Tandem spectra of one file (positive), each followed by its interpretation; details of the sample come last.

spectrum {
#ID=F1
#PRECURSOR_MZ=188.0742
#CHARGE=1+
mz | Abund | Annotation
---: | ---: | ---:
81.0342 | 5 | C5H5O+
86.0971 | 5 | C5H12N+
99.0268 | 5 | C5H7S+
107.0736 | 3 | 
132.1022 | 3 | 
139.0452 | 6 | 
140.0531 | 13 | C7H10NS+
152.0530 | 6 | C8H10NS+
170.0637 | 100 | C8H12NOS+
171.0670 | 17 | 
188.0746 | 13 | C8H14NO2S+ (precursor)
}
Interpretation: Composition C8H14NO2S+; not identified further. Likely class: Azoles. Elutes at 126 s.

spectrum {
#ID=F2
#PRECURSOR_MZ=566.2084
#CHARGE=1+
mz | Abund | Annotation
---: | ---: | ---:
69.0343 | 16 | C4H5O+
81.0343 | 8 | C5H5O+
85.0290 | 29 | C4H5O2+
97.0289 | 12 | C5H5O2+
101.0238 | 59 | C4H5O3+
107.0496 | 42 | C7H7O+
109.0288 | 12 | C6H5O2+
119.0343 | 19 | C4H7O4+
127.0393 | 47 | C6H7O3+
145.0500 | 18 | C6H9O4+
245.0659 | 100 | C10H13O7+
246.0696 | 15 | 
263.0764 | 14 | C10H15O8+
425.1283 | 6 | 
}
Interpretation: C23H36NO15+; most likely C23H32O15 as [M+NH4]+. No structure assigned. Likely class: Saccharolipids. Elutes at 127 s.

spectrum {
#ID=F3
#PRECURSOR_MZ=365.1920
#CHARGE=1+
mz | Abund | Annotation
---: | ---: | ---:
70.0657 | 34 | C4H8N+
81.0340 | 18 | C5H5O+
85.0289 | 17 | C4H5O2+
86.0971 | 44 | C5H12N+
107.0499 | 37 | C7H7O+
122.0605 | 63 | C7H8NO+
127.0393 | 15 | C6H7O3+
132.1022 | 15 | C6H14NO2+
235.1444 | 20 | C13H19N2O2+
260.1613 | 16 | 
281.1505 | 100 | C14H21N2O4+
282.1533 | 22 | 
329.1722 | 45 | C15H25N2O6+
347.1810 | 21 | 
}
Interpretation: C15H29N2O8+; most likely C15H28N2O8 as [M+H]+. No structure assigned. Likely class: Carboxylic acids and derivatives. Elutes at 127 s.

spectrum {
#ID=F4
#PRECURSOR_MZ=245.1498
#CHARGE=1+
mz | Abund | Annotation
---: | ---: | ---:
84.0815 | 58 | C5H10N+
85.0847 | 5 | 
125.1078 | 14 | C7H13N2+
126.0918 | 100 | C7H12NO+
127.0953 | 10 | 
128.0825 | 5 | 
140.1072 | 10 | C8H14NO+
143.1180 | 4 | C7H15N2O+
182.1185 | 4 | C10H16NO2+
186.1131 | 7 | C9H16NO3+
189.1240 | 11 | C8H17N2O3+
200.1279 | 3 | 
227.1390 | 5 | C11H19N2O3+
228.1232 | 4 | C11H18NO4+
}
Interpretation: C11H21N2O4+; most likely C11H20N2O4 as [M+H]+. No structure assigned. Likely class: Carboxylic acids and derivatives. Elutes at 128 s.
Chance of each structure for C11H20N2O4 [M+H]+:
- 12% CCC(=O)NC(CCCCNC(C)=O)C(=O)O (in silico)
- 88% none of these

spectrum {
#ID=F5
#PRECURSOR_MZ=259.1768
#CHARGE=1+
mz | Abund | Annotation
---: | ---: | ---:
70.0659 | 25 | C4H8N+
81.0342 | 12 | C5H5O+
114.0919 | 24 | C6H12NO+
115.0396 | 29 | C5H7O3+
116.0710 | 20 | C5H10NO2+
121.0653 | 21 | C8H9O+
151.1233 | 43 | C9H15N2+
158.0929 | 37 | C6H12N3O2+
175.1196 | 26 | C6H15N4O2+
200.1288 | 19 | C10H18NO3+
241.1547 | 32 | 
242.1033 | 18 | 
242.1525 | 15 | 
259.1786 | 100 | C11H23N4O3+ (precursor)
}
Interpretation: C11H23N4O3+; most likely C11H22N4O3 as [M+H]+. No structure assigned. Likely class: Carboxylic acids and derivatives. Elutes at 128 s.
Chance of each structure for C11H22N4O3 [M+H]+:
- 8% CC(C)CC(=O)NC(CCCNC(=N)N)C(=O)O (in silico)
- 7% Arg-C5:0, CCCCC(=O)NC(CCCNC(=N)N)C(=O)O (in silico)
- 85% none of these

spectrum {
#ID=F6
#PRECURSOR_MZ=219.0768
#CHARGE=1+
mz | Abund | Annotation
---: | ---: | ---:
85.0654 | 2 | 
90.0556 | 4 | 
94.0658 | 4 | 
95.0246 | 4 | 
107.0497 | 3 | 
113.0350 | 100 | C4H5N2O2+
114.0386 | 5 | 
136.0621 | 5 | 
143.0731 | 3 | 
158.0966 | 8 | 
173.1079 | 3 | 
175.1234 | 15 | 
203.1434 | 4 | 
219.0773 | 12 | C11H11N2O3+ (precursor)
}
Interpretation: C11H11N2O3+; most likely C11H10N2O3 as [M+H]+. No structure assigned. Elutes at 129 s.

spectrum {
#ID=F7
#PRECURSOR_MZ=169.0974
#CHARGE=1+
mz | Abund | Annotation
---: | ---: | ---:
82.0658 | 35 | C5H8N+
96.0450 | 7 | C5H6NO+
108.0813 | 31 | C7H10N+
110.0606 | 22 | C6H8NO+
111.0809 | 15 | C7H11O+
124.0761 | 28 | C7H10NO+
125.1078 | 10 | C7H13N2+
126.0918 | 100 | C7H12NO+
127.0952 | 13 | 
128.9512 | 8 | 
134.0602 | 12 | C8H8NO+
146.9617 | 9 | 
152.0709 | 72 | C8H10NO2+
169.0978 | 12 | C8H13N2O2+ (precursor)
}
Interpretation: C8H13N2O2+; most likely C8H12N2O2 as [M+H]+. No structure assigned. Elutes at 131 s.

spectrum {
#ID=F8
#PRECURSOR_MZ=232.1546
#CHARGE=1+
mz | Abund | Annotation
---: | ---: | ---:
60.0817 | 7 | C3H10N+
74.0608 | 31 | C3H8NO+
85.0291 | 100 | C4H5O2+
86.0324 | 5 | 
86.0971 | 11 | C5H12N+
87.1004 | 3 | 
107.0497 | 5 | C7H7O+
126.0665 | 5 | 
132.1022 | 7 | C6H14NO2+
137.0601 | 2 | 
173.0815 | 14 | C8H13O4+
187.1446 | 5 | 
215.0812 | 4 | 
232.1547 | 41 | C11H22NO4+ (precursor)
}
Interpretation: Fragments are those of a acylcarnitine. Mass fits CAR 4:0, C11H21NO4, as [M+H]+. Branching and the place of the chain on the backbone are not determined. Elutes at 131 s.

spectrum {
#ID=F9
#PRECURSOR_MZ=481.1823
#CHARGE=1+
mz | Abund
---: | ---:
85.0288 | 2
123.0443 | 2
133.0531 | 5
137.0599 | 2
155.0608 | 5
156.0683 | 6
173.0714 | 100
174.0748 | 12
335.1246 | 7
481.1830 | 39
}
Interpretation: Unknown. Elutes at 131 s.

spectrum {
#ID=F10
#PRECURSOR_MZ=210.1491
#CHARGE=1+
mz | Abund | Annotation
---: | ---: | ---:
60.0817 | 6 | C3H10N+
107.0497 | 64 | C7H7O+
108.0529 | 7 | 
121.0652 | 5 | C8H9O+
137.0601 | 9 | C8H9O2+
167.0708 | 1 | 
210.1492 | 100 | C12H20NO2+ (precursor)
}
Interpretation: Composition C12H20NO2+; not identified further. Elutes at 131 s.
Chance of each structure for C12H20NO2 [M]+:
- 7% 2-[(4-hydroxyphenyl)methoxy]ethyl-trimethylazanium, C[N+](C)(C)CCOCc1ccc(O)cc1
- 5% C[N+](C)(C)CC(O)Cc1ccc(O)cc1 (in silico)
- 88% none of these

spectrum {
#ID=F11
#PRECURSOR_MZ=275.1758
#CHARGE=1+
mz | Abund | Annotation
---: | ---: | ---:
97.0767 | 2 | 
107.0494 | 3 | 
124.1000 | 29 | 
125.1034 | 2 | 
138.0553 | 5 | C7H8NO2+
139.1233 | 100 | C8H15N2+
140.1268 | 8 | 
230.1387 | 4 | 
232.1341 | 3 | 
275.1751 | 14 | C16H23N2O2+ (precursor)
}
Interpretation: Ion C16H23N2O2+; neutral C16H22N2O2, RDBE 7; structure open. Elutes at 132 s.

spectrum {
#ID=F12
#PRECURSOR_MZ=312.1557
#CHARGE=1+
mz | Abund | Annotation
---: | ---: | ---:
70.0659 | 100 | C4H8N+
71.0693 | 4 | 
87.0448 | 3 | 
100.0401 | 3 | 
107.0498 | 3 | 
116.0711 | 8 | C5H10NO2+
134.0967 | 5 | C9H12N+
151.0393 | 3 | 
194.1294 | 6 | C10H16N3O+
197.0923 | 12 | C9H13N2O3+
205.0704 | 3 | 
213.1237 | 40 | C10H17N2O3+
214.1270 | 6 | 
295.1761 | 5 | 
}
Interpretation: C14H22N3O5+; most likely C14H21N3O5 as [M+H]+. No structure assigned. Likely class: Polypeptides. Elutes at 134 s.
Chance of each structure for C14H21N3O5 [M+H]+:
- 20% CC(=O)NCC(=O)N1CCCC1C(=O)N1CCCC1C(=O)O (in silico)
- 80% none of these

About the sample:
Organism or sample type: Cyrtopodium glutiniferum
Instrument: Q Exactive Plus
Preparation in this study: Orchid extracts analysed on a Q Exactive Plus mass spectrometer.
Study: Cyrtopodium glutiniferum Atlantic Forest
